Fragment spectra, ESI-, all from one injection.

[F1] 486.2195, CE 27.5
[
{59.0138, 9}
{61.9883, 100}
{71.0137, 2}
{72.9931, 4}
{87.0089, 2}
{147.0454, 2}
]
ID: The ion is best explained as C19H36NO13-.
Assigned peaks: 59.0138 C2H3O2-

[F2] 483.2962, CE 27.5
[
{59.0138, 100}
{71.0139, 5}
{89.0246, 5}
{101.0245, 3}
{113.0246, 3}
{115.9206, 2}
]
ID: Composition C26H43O8-; not identified further.
Assigned peaks: 59.0138 C2H3O2- | 71.0139 C3H3O2- | 89.0246 C3H5O3-
Chance of each structure for C26H44O8 [M-H]-: C=C1C(OC2OC(CO)C(O)C(O)C2O)CC2C(C)(C)C(O)CCC2(C)C1CCC(C)=CCO: 0.19 | something else: 0.81

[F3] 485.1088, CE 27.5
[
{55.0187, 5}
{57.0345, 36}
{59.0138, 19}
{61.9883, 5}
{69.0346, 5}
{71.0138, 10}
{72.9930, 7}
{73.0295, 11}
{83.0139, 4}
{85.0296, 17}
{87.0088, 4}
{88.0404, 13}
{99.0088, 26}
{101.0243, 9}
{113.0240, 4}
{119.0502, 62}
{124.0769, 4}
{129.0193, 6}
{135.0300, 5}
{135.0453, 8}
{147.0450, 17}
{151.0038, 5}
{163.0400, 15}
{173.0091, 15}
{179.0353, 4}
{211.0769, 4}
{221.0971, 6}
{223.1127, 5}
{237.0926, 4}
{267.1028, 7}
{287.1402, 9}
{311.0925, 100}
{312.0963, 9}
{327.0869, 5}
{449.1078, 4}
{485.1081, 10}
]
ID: Ion C24H21O11-, likely [M-H]- of C24H22O11; structure open.
Assigned peaks: 55.0187 C3H3O- | 57.0345 C3H5O- | 59.0138 C2H3O2- | 69.0346 C4H5O- | 71.0138 C3H3O2- | 72.9930 C2HO3- | 73.0295 C3H5O2- | 85.0296 C4H5O2- | 99.0088 C4H3O3- | 101.0243 C4H5O3- | 113.0240 C5H5O3- | 119.0502 C8H7O- | 129.0193 C5H5O4- | 135.0300 C4H7O5- | 135.0453 C8H7O2- | 147.0450 C9H7O2- | 163.0400 C9H7O3- | 173.0091 C6H5O6- | 211.0769 C14H11O2- | 221.0971 C16H13O- | 223.1127 C16H15O- | 237.0926 C16H13O2- | 267.1028 C17H15O3- | 311.0925 C18H15O5- | 485.1081 precursor

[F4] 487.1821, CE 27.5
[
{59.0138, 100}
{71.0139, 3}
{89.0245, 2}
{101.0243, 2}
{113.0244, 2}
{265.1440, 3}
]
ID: Composition C22H31O12-; not identified further.
Assigned peaks: 59.0138 C2H3O2-

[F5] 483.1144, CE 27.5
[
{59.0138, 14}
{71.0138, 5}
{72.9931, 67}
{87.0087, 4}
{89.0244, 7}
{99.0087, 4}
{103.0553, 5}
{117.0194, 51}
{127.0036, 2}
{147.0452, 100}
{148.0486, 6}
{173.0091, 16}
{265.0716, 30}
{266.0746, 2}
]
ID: Ion C21H23O13-, likely [M-H]- of C21H24O13; structure open.
Assigned peaks: 59.0138 C2H3O2- | 71.0138 C3H3O2- | 72.9931 C2HO3- | 87.0087 C3H3O3- | 89.0244 C3H5O3- | 99.0087 C4H3O3- | 103.0553 C8H7- | 117.0194 C4H5O4- | 147.0452 C9H7O2- | 173.0091 C6H5O6- | 265.0716 C13H13O6-

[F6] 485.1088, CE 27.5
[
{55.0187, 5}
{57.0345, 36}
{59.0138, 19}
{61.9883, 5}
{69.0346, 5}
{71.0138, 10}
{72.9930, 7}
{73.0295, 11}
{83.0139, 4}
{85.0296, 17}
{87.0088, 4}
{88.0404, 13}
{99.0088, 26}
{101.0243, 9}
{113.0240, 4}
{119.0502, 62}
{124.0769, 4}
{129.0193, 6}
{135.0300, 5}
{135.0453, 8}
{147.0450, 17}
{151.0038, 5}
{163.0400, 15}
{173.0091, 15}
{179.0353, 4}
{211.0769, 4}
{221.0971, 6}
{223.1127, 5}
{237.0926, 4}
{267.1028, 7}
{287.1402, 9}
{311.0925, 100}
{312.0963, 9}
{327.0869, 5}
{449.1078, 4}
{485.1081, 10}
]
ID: Ion C24H21O11-, likely [M-H]- of C24H22O11; structure open.
Assigned peaks: 55.0187 C3H3O- | 57.0345 C3H5O- | 59.0138 C2H3O2- | 69.0346 C4H5O- | 71.0138 C3H3O2- | 72.9930 C2HO3- | 73.0295 C3H5O2- | 85.0296 C4H5O2- | 99.0088 C4H3O3- | 101.0243 C4H5O3- | 113.0240 C5H5O3- | 119.0502 C8H7O- | 129.0193 C5H5O4- | 135.0300 C4H7O5- | 135.0453 C8H7O2- | 147.0450 C9H7O2- | 163.0400 C9H7O3- | 173.0091 C6H5O6- | 211.0769 C14H11O2- | 221.0971 C16H13O- | 223.1127 C16H15O- | 237.0926 C16H13O2- | 267.1028 C17H15O3- | 311.0925 C18H15O5- | 485.1081 precursor

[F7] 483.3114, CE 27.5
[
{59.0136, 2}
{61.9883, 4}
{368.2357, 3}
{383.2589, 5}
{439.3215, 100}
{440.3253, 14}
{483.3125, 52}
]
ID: Ion C30H43O5-, likely [M-H]- of C30H44O5; structure open.
Assigned peaks: 383.2589 C25H35O3- | 439.3215 C29H43O3- (loss of CO2) | 483.3125 precursor

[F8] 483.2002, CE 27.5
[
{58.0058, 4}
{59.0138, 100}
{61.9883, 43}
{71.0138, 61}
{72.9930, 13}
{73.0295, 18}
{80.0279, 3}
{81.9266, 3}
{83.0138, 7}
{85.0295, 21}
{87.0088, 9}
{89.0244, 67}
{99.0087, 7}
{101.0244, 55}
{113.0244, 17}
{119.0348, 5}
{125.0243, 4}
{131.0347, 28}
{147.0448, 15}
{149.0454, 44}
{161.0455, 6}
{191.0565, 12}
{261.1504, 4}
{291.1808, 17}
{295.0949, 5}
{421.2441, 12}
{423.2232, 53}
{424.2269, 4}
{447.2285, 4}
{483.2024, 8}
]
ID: Composition C21H36ClO10-; not identified further. Class: Prenol lipids.
Assigned peaks: 59.0138 C2H3O2- | 71.0138 C3H3O2- | 72.9930 C2HO3- | 73.0295 C3H5O2- | 83.0138 C4H3O2- | 85.0295 C4H5O2- | 87.0088 C3H3O3- | 89.0244 C3H5O3- | 99.0087 C4H3O3- | 101.0244 C4H5O3- | 113.0244 C5H5O3- | 119.0348 C4H7O4- | 125.0243 C6H5O3- | 131.0347 C5H7O4- | 147.0448 C9H7O2- | 149.0454 C5H9O5- | 161.0455 C6H9O5- | 191.0565 C7H11O6- | 261.1504 C16H21O3- | 423.2232 C19H35O10- (loss of C2HCl) | 483.2024 precursor

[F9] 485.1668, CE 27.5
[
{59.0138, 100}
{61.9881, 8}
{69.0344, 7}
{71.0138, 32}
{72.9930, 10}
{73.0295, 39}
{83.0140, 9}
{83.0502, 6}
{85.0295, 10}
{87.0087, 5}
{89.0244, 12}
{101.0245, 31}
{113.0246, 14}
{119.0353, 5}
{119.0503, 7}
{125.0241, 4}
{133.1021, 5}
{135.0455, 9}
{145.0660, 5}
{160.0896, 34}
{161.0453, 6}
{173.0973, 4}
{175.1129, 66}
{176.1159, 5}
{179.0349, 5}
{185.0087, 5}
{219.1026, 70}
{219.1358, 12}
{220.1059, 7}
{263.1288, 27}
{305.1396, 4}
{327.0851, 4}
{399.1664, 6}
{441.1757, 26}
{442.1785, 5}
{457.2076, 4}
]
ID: Ion C22H29O12-, likely [M-H]- of C22H30O12; structure open.
Assigned peaks: 59.0138 C2H3O2- | 69.0344 C4H5O- | 71.0138 C3H3O2- | 72.9930 C2HO3- | 73.0295 C3H5O2- | 83.0140 C4H3O2- | 83.0502 C5H7O- | 85.0295 C4H5O2- | 87.0087 C3H3O3- | 89.0244 C3H5O3- | 101.0245 C4H5O3- | 113.0246 C5H5O3- | 119.0353 C4H7O4- | 119.0503 C8H7O- | 125.0241 C6H5O3- | 133.1021 C10H13- | 135.0455 C8H7O2- | 145.0660 C10H9O- | 160.0896 C11H12O-• | 161.0453 C6H9O5- | 173.0973 C12H13O- | 175.1129 C12H15O- | 179.0349 C9H7O4- | 219.1026 C13H15O3- | 263.1288 C15H19O4- | 305.1396 C17H21O5- | 399.1664 C19H27O9- (loss of C3H2O3)

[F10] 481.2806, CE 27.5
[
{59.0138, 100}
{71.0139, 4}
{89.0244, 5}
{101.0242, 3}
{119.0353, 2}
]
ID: Ion C26H41O8-, likely [M-H]- of C26H42O8; structure open.
Assigned peaks: 59.0138 C2H3O2- | 71.0139 C3H3O2- | 89.0244 C3H5O3-

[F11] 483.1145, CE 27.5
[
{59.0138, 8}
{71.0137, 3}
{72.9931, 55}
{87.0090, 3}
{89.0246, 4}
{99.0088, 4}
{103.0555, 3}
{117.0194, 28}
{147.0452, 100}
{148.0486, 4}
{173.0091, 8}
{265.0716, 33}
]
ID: Ion C21H23O13-, likely [M-H]- of C21H24O13; structure open.
Assigned peaks: 59.0138 C2H3O2- | 72.9931 C2HO3- | 89.0246 C3H5O3- | 117.0194 C4H5O4- | 147.0452 C9H7O2- | 173.0091 C6H5O6- | 265.0716 C13H13O6-

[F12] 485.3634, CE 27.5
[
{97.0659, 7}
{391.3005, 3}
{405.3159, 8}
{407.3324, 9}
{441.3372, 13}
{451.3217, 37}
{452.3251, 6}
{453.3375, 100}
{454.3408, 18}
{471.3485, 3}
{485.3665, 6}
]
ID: Ion C31H49O4-, likely [M-H]- of C31H50O4; structure open. Class: Prenol lipids.
Assigned peaks: 97.0659 C6H9O- | 407.3324 C29H43O- (loss of C2H6O3) | 441.3372 C29H45O3- (loss of C2H4O) | 451.3217 C30H43O3- (loss of CH6O) | 453.3375 C30H45O3- (loss of CH4O) | 485.3665 precursor

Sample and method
Study organism: Euonymus alatus
MS platform: Q Exactive
Project: Reference metabolome of Euonymus alatus, several tissues, redundant spectra removed
